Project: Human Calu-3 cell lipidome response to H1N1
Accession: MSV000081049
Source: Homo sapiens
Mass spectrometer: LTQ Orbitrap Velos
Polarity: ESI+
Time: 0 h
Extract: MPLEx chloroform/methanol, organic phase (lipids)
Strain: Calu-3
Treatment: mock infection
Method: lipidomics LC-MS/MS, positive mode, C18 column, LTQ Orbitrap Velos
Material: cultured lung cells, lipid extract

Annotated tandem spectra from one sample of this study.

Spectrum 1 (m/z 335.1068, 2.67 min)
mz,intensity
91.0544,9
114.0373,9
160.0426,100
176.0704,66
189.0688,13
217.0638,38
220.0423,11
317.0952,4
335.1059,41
Penicillin G, C16H18N2O4S, [M+H]+, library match (level 2). SMILES CC1(C)SC2C(NC(=O)Cc3ccccc3)C(=O)N2C1C(=O)O. Belongs to Organic acids and derivatives > Carboxylic acids and derivatives.
Peaks:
  91.0544 = C7H7+ benzyl/tropylium
  114.0373 = C5H8NS+
  160.0426 = C6H10NO2S+
  176.0704 = C10H10NO2+
  217.0638 = C8H13N2O3S+
  220.0423 = C11H10NO2S+
  317.0952 = C16H17N2O3S+
  335.1059 = C16H19N2O4S+ (precursor)

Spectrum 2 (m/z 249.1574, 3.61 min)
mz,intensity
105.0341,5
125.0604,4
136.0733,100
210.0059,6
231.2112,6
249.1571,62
The ion is C12H22N2NaO2+. Confidence 0.98.
Peaks:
  105.0341 = C7H5O+
  125.0604 = C7H9O2+
  136.0733 = C6H11NNaO+
  249.1571 = C12H22N2NaO2+ (precursor)

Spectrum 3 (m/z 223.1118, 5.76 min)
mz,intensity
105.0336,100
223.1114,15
Ion C16H15O+, likely [M+H]+ of C16H14O; structure open. Confidence 0.87.
Peaks:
  105.0336 = C7H5O+
  223.1114 = C16H15O+ (precursor)
Structure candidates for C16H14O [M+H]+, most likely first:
  11% Dypnone, CC(=CC(=O)c1ccccc1)c1ccccc1
  3% 1,4-diphenylbut-3-en-1-one, O=C(CC=Cc1ccccc1)c1ccccc1
  86% other

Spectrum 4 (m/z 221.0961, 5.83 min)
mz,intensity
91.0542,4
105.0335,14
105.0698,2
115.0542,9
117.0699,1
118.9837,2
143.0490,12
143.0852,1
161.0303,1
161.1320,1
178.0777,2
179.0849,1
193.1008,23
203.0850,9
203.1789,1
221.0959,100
The ion is C16H13O+. Confidence 1.00.
Peaks:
  91.0542 = C7H7+
  105.0335 = C7H5O+
  105.0698 = C8H9+
  115.0542 = C9H7+
  117.0699 = C9H9+
  143.0490 = C10H7O+
  179.0849 = C14H11+
  193.1008 = C15H13+
  203.0850 = C16H11+
  221.0959 = C16H13O+ (precursor)

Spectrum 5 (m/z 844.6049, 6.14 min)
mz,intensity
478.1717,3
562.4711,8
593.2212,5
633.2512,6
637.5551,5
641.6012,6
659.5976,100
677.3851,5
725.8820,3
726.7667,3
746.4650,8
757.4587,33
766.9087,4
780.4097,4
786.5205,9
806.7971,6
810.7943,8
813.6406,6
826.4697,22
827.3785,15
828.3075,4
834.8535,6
PS 40:2, C46H86NO10P, [M+H]+; phosphatidylserine by its class-specific fragments.
Peaks:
  641.6012 = C40H82O3P+
  659.5976 = C43H79O4+

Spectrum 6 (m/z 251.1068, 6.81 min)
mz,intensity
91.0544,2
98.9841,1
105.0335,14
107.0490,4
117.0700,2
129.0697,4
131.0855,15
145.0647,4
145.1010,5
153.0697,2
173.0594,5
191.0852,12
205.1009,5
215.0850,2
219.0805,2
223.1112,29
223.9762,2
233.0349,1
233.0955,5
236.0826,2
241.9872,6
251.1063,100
The ion is C17H15O2+. Confidence 1.00.
Peaks:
  91.0544 = C7H7+
  105.0335 = C7H5O+
  107.0490 = C7H7O+
  117.0700 = C9H9+
  129.0697 = C10H9+
  131.0855 = C10H11+
  145.0647 = C10H9O+
  153.0697 = C12H9+
  173.0594 = C11H9O2+
  191.0852 = C15H11+
  205.1009 = C16H13+
  215.0850 = C17H11+
  219.0805 = C16H11O+
  223.1112 = C16H15O+
  233.0955 = C17H13O+
  251.1063 = C17H15O2+ (precursor)

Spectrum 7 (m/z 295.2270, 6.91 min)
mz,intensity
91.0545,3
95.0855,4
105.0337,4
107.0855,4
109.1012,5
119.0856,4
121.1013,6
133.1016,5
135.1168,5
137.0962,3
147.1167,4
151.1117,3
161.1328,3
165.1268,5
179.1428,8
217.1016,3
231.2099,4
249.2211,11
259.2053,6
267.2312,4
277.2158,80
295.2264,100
Ion C18H31O3+, likely [M+H]+ of C18H30O3; structure open. Confidence 0.86.
Peaks:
  91.0545 = C7H7+
  95.0855 = C7H11+
  105.0337 = C7H5O+
  107.0855 = C8H11+
  109.1012 = C8H13+
  119.0856 = C9H11+
  121.1013 = C9H13+
  133.1016 = C10H13+
  135.1168 = C10H15+
  147.1167 = C11H15+
  151.1117 = C10H15O+
  165.1268 = C11H17O+
  179.1428 = C12H19O+
  231.2099 = C17H27+
  249.2211 = C17H29O+
  259.2053 = C18H27O+
  267.2312 = C17H31O2+
  277.2158 = C18H29O2+
  295.2264 = C18H31O3+ (precursor)
Structure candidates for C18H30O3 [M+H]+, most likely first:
  8% 13-(3-oxocyclopenten-1-yl)tridecanoic acid, O=C(O)CCCCCCCCCCCCC1=CC(=O)CC1
  4% CCCCCC1=C(CCCCCCCC(=O)O)CCC1=O (in silico)
  4% 8-((1R,5S)-2-oxo-5-pentylcyclopent-3-en-1-yl)octanoic acid, CCCCCC1C=CC(=O)C1CCCCCCCC(=O)O
  84% other

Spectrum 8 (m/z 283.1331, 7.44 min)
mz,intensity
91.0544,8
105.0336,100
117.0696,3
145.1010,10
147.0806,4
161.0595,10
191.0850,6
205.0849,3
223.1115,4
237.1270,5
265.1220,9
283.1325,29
The ion is C18H19O3+. Confidence 1.00.
Peaks:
  91.0544 = C7H7+
  105.0336 = C7H5O+
  145.1010 = C11H13+
  161.0595 = C10H9O2+
  191.0850 = C15H11+
  223.1115 = C16H15O+
  237.1270 = C17H17O+
  265.1220 = C18H17O2+
  283.1325 = C18H19O3+ (precursor)
